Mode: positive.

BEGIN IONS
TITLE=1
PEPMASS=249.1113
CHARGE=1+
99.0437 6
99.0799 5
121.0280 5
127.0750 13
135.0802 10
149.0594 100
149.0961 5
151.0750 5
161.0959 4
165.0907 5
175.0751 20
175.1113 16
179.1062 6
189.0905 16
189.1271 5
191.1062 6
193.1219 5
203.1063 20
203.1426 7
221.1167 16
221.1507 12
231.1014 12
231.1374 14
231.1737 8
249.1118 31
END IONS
Peaks explained: 203.1063 C13H15O2+, 175.1113 C12H15O+, 175.0751 C11H11O2+, 149.0594 C9H9O2+. The ion is C14H17O4+. Elutes at 5.9 min.

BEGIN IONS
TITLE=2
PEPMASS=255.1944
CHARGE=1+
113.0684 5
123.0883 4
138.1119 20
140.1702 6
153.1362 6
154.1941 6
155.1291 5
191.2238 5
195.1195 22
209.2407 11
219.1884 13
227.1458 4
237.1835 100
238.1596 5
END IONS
The ion is C15H27O3+. Elutes at 6.2 min.

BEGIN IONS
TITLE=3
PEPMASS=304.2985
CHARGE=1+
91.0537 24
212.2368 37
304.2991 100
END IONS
The ion is C21H38N+. Elutes at 12.6 min.

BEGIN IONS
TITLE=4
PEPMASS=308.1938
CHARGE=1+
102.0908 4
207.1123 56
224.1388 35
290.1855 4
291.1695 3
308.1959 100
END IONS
Ion C16H26N3O3+, likely [M+H]+ of C16H25N3O3; structure open. Elutes at 10.1 min.

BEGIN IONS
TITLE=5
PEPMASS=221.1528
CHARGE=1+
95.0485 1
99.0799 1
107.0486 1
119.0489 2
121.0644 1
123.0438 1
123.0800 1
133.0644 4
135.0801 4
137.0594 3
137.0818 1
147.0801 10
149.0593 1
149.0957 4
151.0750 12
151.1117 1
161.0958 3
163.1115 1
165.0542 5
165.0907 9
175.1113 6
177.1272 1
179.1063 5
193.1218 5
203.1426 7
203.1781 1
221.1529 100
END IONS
The ion is C14H21O2+. Class: Organooxygen compounds. Elutes at 12.3 min.

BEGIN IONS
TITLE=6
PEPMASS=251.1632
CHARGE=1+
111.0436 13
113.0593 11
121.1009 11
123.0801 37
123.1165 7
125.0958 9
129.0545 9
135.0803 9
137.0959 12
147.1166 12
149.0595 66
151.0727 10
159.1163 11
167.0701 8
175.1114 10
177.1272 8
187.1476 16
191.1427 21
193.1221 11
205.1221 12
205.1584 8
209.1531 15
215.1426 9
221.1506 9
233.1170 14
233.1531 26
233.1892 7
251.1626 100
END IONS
The ion is C15H23O3+. Elutes at 5.9 min.

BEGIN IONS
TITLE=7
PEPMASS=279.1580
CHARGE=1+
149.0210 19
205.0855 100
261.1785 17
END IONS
Ion C16H23O4+, likely [M+H]+ of C16H22O4; structure open. Elutes at 6.8 min.
Possible structures for C16H22O4 [M+H]+ (probability): Diisobutyl phthalate, CC(C)COC(=O)c1ccccc1C(=O)OCC(C)C 0.18; something else 0.82

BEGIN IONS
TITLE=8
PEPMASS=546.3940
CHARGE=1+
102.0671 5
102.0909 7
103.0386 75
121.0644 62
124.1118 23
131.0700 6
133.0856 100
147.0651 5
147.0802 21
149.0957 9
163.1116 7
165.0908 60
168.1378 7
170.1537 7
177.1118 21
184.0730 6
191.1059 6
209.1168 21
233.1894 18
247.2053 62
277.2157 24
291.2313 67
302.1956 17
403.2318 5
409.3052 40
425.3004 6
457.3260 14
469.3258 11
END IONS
The ion is C29H56NO8+. Elutes at 12.0 min.

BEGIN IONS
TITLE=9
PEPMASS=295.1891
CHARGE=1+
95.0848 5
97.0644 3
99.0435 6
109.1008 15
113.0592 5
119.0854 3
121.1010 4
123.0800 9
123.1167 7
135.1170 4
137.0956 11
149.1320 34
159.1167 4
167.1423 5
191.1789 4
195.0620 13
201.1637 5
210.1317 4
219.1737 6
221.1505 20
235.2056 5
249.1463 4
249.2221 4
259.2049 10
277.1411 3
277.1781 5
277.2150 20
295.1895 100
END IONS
The ion is C17H27O4+. Elutes at 3.7 min.

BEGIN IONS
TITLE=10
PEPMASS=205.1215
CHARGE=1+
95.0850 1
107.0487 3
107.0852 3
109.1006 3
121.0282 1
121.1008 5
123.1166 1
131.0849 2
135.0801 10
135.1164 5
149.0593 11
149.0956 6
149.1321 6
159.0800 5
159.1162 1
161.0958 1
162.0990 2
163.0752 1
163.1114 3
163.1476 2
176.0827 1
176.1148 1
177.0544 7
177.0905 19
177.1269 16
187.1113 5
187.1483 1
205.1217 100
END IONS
The ion is C13H17O2+. Elutes at 8.9 min.

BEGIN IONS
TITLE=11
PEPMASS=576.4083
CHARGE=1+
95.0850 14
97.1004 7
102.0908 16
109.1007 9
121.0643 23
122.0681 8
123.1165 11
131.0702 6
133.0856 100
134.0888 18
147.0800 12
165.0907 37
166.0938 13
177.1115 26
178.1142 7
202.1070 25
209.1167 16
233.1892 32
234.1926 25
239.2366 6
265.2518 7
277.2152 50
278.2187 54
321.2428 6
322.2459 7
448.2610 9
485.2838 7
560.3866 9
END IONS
Fragment formulas: 277.2152 C18H29O2+, 165.0907 C10H13O2+, 133.0856 C6H13O3+. The ion is C30H58NO9+. Elutes at 13.8 min.

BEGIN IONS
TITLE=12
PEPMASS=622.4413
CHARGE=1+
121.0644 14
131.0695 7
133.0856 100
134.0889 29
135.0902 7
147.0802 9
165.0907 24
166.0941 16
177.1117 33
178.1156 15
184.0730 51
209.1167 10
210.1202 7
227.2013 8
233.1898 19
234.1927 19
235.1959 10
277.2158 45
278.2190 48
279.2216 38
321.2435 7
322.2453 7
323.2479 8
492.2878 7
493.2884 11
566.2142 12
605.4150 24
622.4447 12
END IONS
Fragment formulas: 277.2158 C18H29O2+, 184.0730 C5H15NO4P+. Lipid: PC 24:0 (C32H64NO8P, [M+H]+). Elutes at 13.0 min.

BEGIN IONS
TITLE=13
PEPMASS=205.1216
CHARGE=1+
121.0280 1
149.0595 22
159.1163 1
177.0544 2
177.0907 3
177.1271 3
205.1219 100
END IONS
The ion is C13H17O2+. Elutes at 2.9 min.

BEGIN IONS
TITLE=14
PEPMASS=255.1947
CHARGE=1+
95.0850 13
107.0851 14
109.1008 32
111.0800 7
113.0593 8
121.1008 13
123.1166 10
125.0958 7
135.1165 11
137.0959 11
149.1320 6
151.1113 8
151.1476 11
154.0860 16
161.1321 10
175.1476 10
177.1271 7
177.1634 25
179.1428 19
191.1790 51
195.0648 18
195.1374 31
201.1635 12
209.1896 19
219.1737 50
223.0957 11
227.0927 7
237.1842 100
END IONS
Ion C15H27O3+, likely [M+H]+ of C15H26O3; structure open. Elutes at 7.5 min.

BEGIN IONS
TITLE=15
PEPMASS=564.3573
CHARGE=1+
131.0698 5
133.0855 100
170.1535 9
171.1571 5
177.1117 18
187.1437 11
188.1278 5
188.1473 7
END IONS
[M+NH4]+ of C24H50O13: dodecaethylene glycol, OCCOCCOCCOCCOCCOCCOCCOCCOCCOCCOCCOCCO, or an isomer much like it. Elutes at 3.5 min.
Possible structures for C24H50O13 [M+NH4]+ (probability): dodecaethylene glycol, OCCOCCOCCOCCOCCOCCOCCOCCOCCOCCOCCOCCO 0.44; something else 0.56

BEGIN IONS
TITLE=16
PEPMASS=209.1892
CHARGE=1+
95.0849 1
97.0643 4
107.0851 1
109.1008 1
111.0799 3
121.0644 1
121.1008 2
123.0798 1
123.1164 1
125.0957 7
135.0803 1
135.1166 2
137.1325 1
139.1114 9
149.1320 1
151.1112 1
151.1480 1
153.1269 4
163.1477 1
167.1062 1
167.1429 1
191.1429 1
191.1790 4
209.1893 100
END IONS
The ion is C14H25O+. Elutes at 13.5 min.

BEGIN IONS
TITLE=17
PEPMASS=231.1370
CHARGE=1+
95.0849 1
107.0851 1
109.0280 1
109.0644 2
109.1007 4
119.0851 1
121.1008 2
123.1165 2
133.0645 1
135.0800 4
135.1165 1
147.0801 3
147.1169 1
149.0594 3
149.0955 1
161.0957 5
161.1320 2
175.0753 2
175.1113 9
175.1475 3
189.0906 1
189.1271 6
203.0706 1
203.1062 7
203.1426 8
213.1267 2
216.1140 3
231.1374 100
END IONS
The ion is C15H19O2+. Elutes at 8.5 min.

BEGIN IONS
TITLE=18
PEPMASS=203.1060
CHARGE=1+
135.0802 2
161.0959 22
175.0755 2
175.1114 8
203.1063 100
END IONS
Fragment formulas: 175.1114 C12H15O+, 175.0755 C11H11O2+, 161.0959 C11H13O+, 135.0802 C9H11O+. The ion is C13H15O2+. Elutes at 11.1 min.

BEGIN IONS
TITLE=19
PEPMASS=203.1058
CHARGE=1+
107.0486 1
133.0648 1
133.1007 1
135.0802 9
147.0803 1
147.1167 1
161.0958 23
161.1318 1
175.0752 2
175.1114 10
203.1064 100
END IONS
The ion is C13H15O2+. Elutes at 9.6 min.

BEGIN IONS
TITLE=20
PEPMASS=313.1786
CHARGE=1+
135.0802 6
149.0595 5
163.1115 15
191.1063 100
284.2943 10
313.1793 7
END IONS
Fragments: 191.1063 C12H15O2+, 163.1115 C11H15O+, 135.0802 C9H11O+. The ion is C20H25O3+. Elutes at 13.8 min.

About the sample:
Species: Homo sapiens
Instrument: LTQ Orbitrap Velos
Preparation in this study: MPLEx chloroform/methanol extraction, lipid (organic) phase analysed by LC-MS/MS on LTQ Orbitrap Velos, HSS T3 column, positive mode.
Sample metadata: time: 12 h; material: primary human microvascular endothelial cells; method: lipidomics, positive mode, HSS T3 column, LTQ Orbitrap Velos; treatment: mock infection; extract: MPLEx chloroform phase (lipids)
Study: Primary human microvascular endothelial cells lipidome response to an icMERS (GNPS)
Tags: omics, lipidomics, MERS-CoV
